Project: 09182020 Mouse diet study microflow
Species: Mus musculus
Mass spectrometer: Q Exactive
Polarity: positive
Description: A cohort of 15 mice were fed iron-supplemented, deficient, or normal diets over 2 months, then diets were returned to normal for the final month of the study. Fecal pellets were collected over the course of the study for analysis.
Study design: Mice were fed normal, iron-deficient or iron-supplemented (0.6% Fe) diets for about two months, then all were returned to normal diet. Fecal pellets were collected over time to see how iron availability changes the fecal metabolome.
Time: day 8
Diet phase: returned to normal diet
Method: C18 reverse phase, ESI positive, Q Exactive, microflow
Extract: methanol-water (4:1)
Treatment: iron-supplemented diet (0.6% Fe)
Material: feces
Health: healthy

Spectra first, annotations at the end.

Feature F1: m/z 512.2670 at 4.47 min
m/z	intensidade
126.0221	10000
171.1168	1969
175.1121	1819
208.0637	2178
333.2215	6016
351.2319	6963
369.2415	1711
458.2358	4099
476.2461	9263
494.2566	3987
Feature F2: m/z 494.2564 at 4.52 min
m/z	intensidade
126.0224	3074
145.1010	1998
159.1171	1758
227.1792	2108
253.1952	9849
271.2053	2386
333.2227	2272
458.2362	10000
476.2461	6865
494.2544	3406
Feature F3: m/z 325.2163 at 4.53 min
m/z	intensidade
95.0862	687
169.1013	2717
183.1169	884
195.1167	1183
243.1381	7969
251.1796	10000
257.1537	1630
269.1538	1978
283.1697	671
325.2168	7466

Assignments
F1 (512.2670): Composition C26H42NO7S+; not identified further. (p = 0.99).
Assigned peaks: m/z 126.0221 C2H8NO3S+ | m/z 171.1168 C13H15+ | m/z 175.1121 C12H15O+ | m/z 208.0637 C7H14NO4S+ | m/z 333.2215 C24H29O+ | m/z 351.2319 C24H31O2+ | m/z 458.2358 C26H36NO4S+ (loss of 3 H2O)
F2 (494.2564): Composition C26H40NO6S+; not identified further. This ion alone may not settle the call. (p = 0.91).
Assigned peaks: m/z 126.0224 C2H8NO3S+ | m/z 145.1010 C11H13+ | m/z 159.1171 C12H15+ | m/z 227.1792 C17H23+ | m/z 253.1952 C19H25+ | m/z 333.2227 C24H29O+ | m/z 458.2362 C26H36NO4S+ (loss of 2 H2O) | m/z 494.2544 C26H40NO6S+ (precursor)
F3 (325.2163): Composition C22H29O2+; not identified further.
Assigned peaks: m/z 95.0862 C7H11+ | m/z 169.1013 C13H13+ | m/z 183.1169 C14H15+ | m/z 195.1167 C15H15+ | m/z 243.1381 C16H19O2+ (loss of C6H10) | m/z 251.1796 C19H23+ (loss of C3H6O2) | m/z 257.1537 C17H21O2+ (loss of C5H8) | m/z 269.1538 C18H21O2+ (loss of C4H8) | m/z 283.1697 C19H23O2+ (loss of C3H6) | m/z 325.2168 C22H29O2+ (precursor)
